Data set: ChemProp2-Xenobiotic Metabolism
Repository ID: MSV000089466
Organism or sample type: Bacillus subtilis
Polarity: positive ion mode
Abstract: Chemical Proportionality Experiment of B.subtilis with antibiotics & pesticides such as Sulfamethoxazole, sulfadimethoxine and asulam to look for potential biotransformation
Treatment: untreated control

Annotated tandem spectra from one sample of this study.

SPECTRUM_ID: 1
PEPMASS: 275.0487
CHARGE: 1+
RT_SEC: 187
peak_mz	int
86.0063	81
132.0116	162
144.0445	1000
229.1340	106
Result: Ion C13H11N2O3S+, likely [M+H]+ of C13H10N2O3S; structure open.
Ranked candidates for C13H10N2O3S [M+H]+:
- Indolokine A4, O=C(C1=NC(C(=O)O)CS1)c1c[nH]c2ccccc12 49%
- not listed 51%
Peaks:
- 86.0063 = C3H4NS+
- 132.0116 = C4H6NO2S+
- 144.0445 = C9H6NO+

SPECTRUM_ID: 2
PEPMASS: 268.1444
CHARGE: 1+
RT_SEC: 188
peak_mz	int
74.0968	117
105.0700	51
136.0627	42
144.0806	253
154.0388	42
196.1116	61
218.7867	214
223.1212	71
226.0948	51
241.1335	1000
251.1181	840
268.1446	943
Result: The ion is C16H18N3O+.
Peaks:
- 74.0968 = C4H12N+
- 105.0700 = C8H9+
- 144.0806 = C10H10N+
- 196.1116 = C14H14N+ (C2H4N2O lost)
- 241.1335 = C15H17N2O+ (HCN lost)
- 251.1181 = C16H15N2O+ (NH3 lost)
- 268.1446 = precursor

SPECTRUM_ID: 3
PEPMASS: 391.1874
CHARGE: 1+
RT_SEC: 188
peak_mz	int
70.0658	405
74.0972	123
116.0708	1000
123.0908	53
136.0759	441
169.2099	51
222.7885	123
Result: Ion C20H27N2O6+, likely [M+H]+ of C20H26N2O6; structure open.
Ranked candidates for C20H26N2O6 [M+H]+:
- CC(C)CC(=O)C(=O)NC(Cc1ccc(O)cc1)C(=O)N1CCCC1C(=O)O (in silico) 14%
- CCC(C)C(=O)C(=O)NC(Cc1ccc(O)cc1)C(=O)N1CCCC1C(=O)O (in silico) 7%
- not listed 79%
Peaks:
- 70.0658 = C4H8N+
- 74.0972 = C4H12N+
- 116.0708 = C5H10NO2+
- 136.0759 = C8H10NO+

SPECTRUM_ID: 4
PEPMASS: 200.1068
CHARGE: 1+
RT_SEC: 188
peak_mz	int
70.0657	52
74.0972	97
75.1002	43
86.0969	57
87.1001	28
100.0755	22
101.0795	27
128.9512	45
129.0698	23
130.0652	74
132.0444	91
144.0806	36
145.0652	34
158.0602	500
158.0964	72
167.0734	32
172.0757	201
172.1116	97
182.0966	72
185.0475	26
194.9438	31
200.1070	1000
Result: The ion is C13H14NO+.
Ranked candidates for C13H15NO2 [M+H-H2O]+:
- 3-hydroxy-3-(3-methylbut-2-enyl)-1H-indol-2-one, CC(C)=CCC1(O)C(=O)Nc2ccccc21 10%
- not listed 90%
Peaks:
- 70.0657 = C4H8N+
- 100.0755 = C5H10NO+
- 129.0698 = C10H9+ (C3H5NO lost)
- 130.0652 = C9H8N+ (C4H6O lost)
- 132.0444 = C8H6NO+ (C5H8 lost)
- 144.0806 = C10H10N+ (C3H4O lost)
- 145.0652 = C10H9O+ (C3H5N lost)
- 158.0602 = C10H8NO+ (C3H6 lost)
- 158.0964 = C11H12N+ (C2H2O lost)
- 172.0757 = C11H10NO+ (C2H4 lost)
- 172.1116 = C12H14N+ (CO lost)
- 182.0966 = C13H12N+ (H2O lost)
- 200.1070 = precursor

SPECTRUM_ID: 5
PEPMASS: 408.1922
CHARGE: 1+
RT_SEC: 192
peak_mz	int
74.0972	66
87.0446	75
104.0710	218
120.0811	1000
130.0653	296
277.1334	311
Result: Ion C23H26N3O4+, likely [M+H]+ of C23H25N3O4; structure open.
Ranked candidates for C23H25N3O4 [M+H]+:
- O=C(O)CCCNC(=O)C(Cc1ccccc1)NC(=O)Cc1c[nH]c2ccccc12 (in silico) 21%
- not listed 79%
Peaks:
- 74.0972 = C4H12N+
- 87.0446 = C4H7O2+
- 104.0710 = C4H10NO2+
- 120.0811 = C8H10N+
- 130.0653 = C9H8N+
- 277.1334 = C18H17N2O+

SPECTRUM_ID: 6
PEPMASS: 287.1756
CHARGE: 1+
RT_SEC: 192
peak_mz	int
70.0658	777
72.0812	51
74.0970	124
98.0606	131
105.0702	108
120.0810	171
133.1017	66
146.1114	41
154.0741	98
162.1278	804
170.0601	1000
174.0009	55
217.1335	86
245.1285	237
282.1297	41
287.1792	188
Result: Ion C17H23N2O2+, likely [M+H]+ of C17H22N2O2; structure open.
Ranked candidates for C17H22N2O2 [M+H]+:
- CC(C)c1ccc(CC2N=C(O)C3CCCN3C2=O)cc1 (in silico) 13%
- not listed 87%
Peaks:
- 70.0658 = C4H8N+
- 72.0812 = C4H10N+
- 74.0970 = C4H12N+
- 98.0606 = C5H8NO+
- 105.0702 = C8H9+
- 120.0810 = C8H10N+
- 133.1017 = C10H13+
- 162.1278 = C11H16N+
- 170.0601 = C11H8NO+
- 217.1335 = C13H17N2O+ (C4H6O lost)
- 245.1285 = C14H17N2O2+ (C3H6 lost)
- 287.1792 = precursor

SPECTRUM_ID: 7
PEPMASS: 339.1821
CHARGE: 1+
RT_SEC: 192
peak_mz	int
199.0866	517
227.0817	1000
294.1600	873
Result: Ion C19H23N4O2+, likely [M+H]+ of C19H22N4O2; structure open.
Ranked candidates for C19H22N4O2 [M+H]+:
- Cc1nc(C(=O)NC(CC(C)C)C(N)=O)cc2c1[nH]c1ccccc12 (in silico) 7%
- CCC(C)C(NC(=O)c1cc2c([nH]c3ccccc32)c(C)n1)C(N)=O (in silico) 6%
- not listed 87%
Peaks:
- 199.0866 = C12H11N2O+
- 227.0817 = C13H11N2O2+
- 294.1600 = C18H20N3O+ (CH3NO lost)

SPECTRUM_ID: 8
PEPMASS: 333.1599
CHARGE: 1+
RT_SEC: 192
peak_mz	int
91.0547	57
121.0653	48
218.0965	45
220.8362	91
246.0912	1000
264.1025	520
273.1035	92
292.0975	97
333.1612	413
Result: Ion C21H21N2O2+, likely [M+H]+ of C21H20N2O2; structure open.
Peaks:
- 91.0547 = C7H7+
- 121.0653 = C8H9O+
- 218.0965 = C16H12N+
- 246.0912 = C17H12NO+ (C4H9NO lost)
- 264.1025 = C17H14NO2+ (C4H7N lost)
- 273.1035 = C18H13N2O+ (C3H8O lost)
- 333.1612 = precursor

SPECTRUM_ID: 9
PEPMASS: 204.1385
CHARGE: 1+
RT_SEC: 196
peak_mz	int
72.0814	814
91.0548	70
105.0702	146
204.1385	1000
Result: The ion is C13H18NO+.
Ranked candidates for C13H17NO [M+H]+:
- 3-phenyl-1-(pyrrolidin-1-yl)propan-1-one, O=C(CCc1ccccc1)N1CCCC1 46%
- not listed 54%
Peaks:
- 72.0814 = C4H10N+
- 91.0548 = C7H7+
- 105.0702 = C8H9+ (C5H9NO lost)
- 204.1385 = precursor

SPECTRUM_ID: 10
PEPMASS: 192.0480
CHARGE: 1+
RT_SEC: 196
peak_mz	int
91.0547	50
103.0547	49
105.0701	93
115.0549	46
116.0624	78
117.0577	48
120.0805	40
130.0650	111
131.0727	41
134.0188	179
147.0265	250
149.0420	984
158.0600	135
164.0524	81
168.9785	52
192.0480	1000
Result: The ion is C10H10NOS+.
Peaks:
- 91.0547 = C7H7+
- 103.0547 = C8H7+ (C2H3NOS lost)
- 105.0701 = C8H9+ (C2HNOS lost)
- 115.0549 = C9H7+ (CH3NOS lost)
- 120.0805 = C8H10N+ (C2OS lost)
- 130.0650 = C9H8N+ (CH2OS lost)
- 134.0188 = C8H6S+•
- 147.0265 = C9H7S+ (CH3NO lost)
- 149.0420 = C9H9S+ (HNCO lost)
- 158.0600 = C10H8NO+ (H2S lost)
- 164.0524 = C9H10NS+ (CO lost)
- 192.0480 = precursor

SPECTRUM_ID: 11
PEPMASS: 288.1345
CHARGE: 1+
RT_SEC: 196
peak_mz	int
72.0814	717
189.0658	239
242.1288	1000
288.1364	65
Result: The ion is C15H18N3O3+.
Peaks:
- 72.0814 = C4H10N+
- 189.0658 = C10H9N2O2+ (C5H9NO lost)
- 242.1288 = C14H16N3O+ (CH2O2 lost)
- 288.1364 = precursor

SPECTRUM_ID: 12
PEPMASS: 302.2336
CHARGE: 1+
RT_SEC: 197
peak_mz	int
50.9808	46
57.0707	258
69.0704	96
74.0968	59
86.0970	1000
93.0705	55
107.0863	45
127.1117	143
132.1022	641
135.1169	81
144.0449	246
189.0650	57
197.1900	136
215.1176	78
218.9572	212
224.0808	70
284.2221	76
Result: Ion C16H32NO4+, likely [M+H]+ of C16H31NO4; structure open.
Peaks:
- 57.0707 = C4H9+
- 69.0704 = C5H9+
- 74.0968 = C4H12N+
- 86.0970 = C5H12N+
- 93.0705 = C7H9+
- 107.0863 = C8H11+
- 127.1117 = C8H15O+
- 132.1022 = C6H14NO2+
- 135.1169 = C10H15+
- 197.1900 = C13H25O+
- 284.2221 = C16H30NO3+ (H2O lost)

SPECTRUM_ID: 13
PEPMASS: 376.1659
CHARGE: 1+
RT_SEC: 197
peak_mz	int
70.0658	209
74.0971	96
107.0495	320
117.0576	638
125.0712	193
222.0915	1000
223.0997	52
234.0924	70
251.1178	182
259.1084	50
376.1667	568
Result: Ion C22H22N3O3+, likely [M+H]+ of C22H21N3O3; structure open.
Peaks:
- 70.0658 = C4H8N+
- 74.0971 = C4H12N+
- 107.0495 = C7H7O+
- 117.0576 = C8H7N+•
- 125.0712 = C6H9N2O+
- 222.0915 = C15H12NO+
- 234.0924 = C16H12NO+
- 251.1178 = C16H15N2O+
- 259.1084 = C14H15N2O3+
- 376.1667 = precursor

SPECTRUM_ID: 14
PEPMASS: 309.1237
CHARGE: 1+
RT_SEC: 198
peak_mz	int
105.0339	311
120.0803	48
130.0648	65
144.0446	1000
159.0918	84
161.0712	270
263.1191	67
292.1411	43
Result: Ion C18H17N2O3+, likely [M+H]+ of C18H16N2O3; structure open.
Ranked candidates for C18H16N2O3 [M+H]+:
- N-Benzoyl-L-Tryptophan, O=C(NC(Cc1c[nH]c2ccccc12)C(=O)O)c1ccccc1 10%
- 2-(1H-indole-2-carbonylamino)-3-phenylpropanoic acid, O=C(NC(Cc1ccccc1)C(=O)O)c1cc2ccccc2[nH]1 5%
- not listed 85%
Peaks:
- 105.0339 = C7H5O+
- 120.0803 = C8H10N+
- 130.0648 = C9H8N+
- 144.0446 = C9H6NO+
- 159.0918 = C10H11N2+
- 161.0712 = C9H9N2O+
- 263.1191 = C17H15N2O+ (CH2O2 lost)

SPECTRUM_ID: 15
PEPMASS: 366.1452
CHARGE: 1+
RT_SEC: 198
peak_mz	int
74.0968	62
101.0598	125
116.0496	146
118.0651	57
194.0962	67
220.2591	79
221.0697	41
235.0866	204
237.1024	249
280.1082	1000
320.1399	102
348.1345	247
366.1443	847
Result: Ion C20H20N3O4+, likely [M+H]+ of C20H19N3O4; structure open.
Peaks:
- 74.0968 = C4H12N+
- 101.0598 = C5H9O2+
- 116.0496 = C8H6N+
- 118.0651 = C8H8N+
- 194.0962 = C14H12N+
- 235.0866 = C15H11N2O+
- 237.1024 = C15H13N2O+
- 280.1082 = C16H14N3O2+ (C4H6O2 lost)
- 320.1399 = C19H18N3O2+ (CH2O2 lost)
- 348.1345 = C20H18N3O3+ (H2O lost)
- 366.1443 = precursor

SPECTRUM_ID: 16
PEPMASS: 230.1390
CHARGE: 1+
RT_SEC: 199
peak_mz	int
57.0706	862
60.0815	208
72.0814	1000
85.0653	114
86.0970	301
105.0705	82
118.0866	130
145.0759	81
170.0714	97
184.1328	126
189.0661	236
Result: Ion C11H20NO4+, likely [M+H]+ of C11H19NO4; structure open.
Ranked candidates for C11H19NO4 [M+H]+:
- CCC(C)C(=O)C(=O)NC(C(=O)O)C(C)C (in silico) 13%
- 3-methyl-2-[(4-methyl-2-oxopentanoyl)amino]butanoic acid, CC(C)CC(=O)C(=O)NC(C(=O)O)C(C)C (in silico) 6%
- not listed 81%
Peaks:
- 57.0706 = C4H9+
- 60.0815 = C3H10N+
- 72.0814 = C4H10N+
- 85.0653 = C5H9O+
- 86.0970 = C5H12N+
- 105.0705 = C8H9+
- 118.0866 = C5H12NO2+
- 184.1328 = C10H18NO2+ (CH2O2 lost)

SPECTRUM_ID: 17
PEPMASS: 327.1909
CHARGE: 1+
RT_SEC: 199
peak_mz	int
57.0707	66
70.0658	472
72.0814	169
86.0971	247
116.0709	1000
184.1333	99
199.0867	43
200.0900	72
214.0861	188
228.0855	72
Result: Ion C16H27N2O5+, likely [M+H]+ of C16H26N2O5; structure open.
Ranked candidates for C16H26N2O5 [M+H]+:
- CC(C)CC(=O)C(=O)NC(C(=O)N1CCCC1C(=O)O)C(C)C (in silico) 7%
- CCC(C)C(=O)C(=O)NC(C(=O)N1CCCC1C(=O)O)C(C)C (in silico) 5%
- not listed 88%
Peaks:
- 57.0707 = C4H9+
- 70.0658 = C4H8N+
- 72.0814 = C4H10N+
- 86.0971 = C5H12N+
- 116.0709 = C5H10NO2+
- 184.1333 = C10H18NO2+
- 214.0861 = C13H12NO2+

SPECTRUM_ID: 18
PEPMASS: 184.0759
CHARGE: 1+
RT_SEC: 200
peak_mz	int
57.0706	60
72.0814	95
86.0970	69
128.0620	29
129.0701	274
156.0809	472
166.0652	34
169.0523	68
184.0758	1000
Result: The ion is C12H10NO+.
Peaks:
- 129.0701 = C10H9+ (C2HNO lost)
- 156.0809 = C11H10N+ (CO lost)
- 166.0652 = C12H8N+ (H2O lost)
- 169.0523 = C11H7NO+•
- 184.0758 = precursor

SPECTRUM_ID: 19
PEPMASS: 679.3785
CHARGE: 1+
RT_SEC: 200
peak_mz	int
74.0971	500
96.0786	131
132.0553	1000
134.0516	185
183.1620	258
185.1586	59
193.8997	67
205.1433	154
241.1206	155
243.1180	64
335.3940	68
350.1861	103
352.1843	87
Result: No confident match or formula.

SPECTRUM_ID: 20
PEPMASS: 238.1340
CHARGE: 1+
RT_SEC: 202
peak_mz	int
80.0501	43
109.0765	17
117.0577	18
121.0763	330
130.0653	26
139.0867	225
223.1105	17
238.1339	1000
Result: Ion C15H16N3+, likely [M+H]+ of C15H15N3; structure open.
Ranked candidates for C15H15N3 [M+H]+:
- Cc1cnc(Cc2c[nH]c3ccccc23)c(C)n1 (in silico) 8%
- Cc1cnc(C)c(Cc2c[nH]c3ccccc23)n1 (in silico) 7%
- not listed 85%
Peaks:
- 80.0501 = C5H6N+
- 109.0765 = C6H9N2+
- 121.0763 = C7H9N2+
- 130.0653 = C9H8N+
- 238.1339 = precursor

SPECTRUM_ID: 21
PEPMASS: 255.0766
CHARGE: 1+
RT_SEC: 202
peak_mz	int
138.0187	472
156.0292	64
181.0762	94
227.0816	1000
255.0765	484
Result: Ion C14H11N2O3+, likely [M+H]+ of C14H10N2O3; structure open.
Peaks:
- 138.0187 = C6H4NO3+
- 181.0762 = C12H9N2+ (C2H2O3 lost)
- 227.0816 = C13H11N2O2+ (CO lost)
- 255.0765 = precursor

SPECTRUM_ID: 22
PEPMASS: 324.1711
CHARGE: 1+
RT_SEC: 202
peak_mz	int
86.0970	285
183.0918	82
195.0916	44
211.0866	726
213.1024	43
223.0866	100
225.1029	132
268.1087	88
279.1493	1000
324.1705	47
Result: The ion is C19H22N3O2+.
Peaks:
- 86.0970 = C5H12N+
- 183.0918 = C12H11N2+
- 195.0916 = C13H11N2+
- 211.0866 = C13H11N2O+
- 213.1024 = C13H13N2O+
- 223.0866 = C14H11N2O+
- 225.1029 = C14H13N2O+ (C5H9NO lost)
- 268.1087 = C15H14N3O2+ (C4H8 lost)
- 279.1493 = C18H19N2O+ (CH3NO lost)
- 324.1705 = precursor
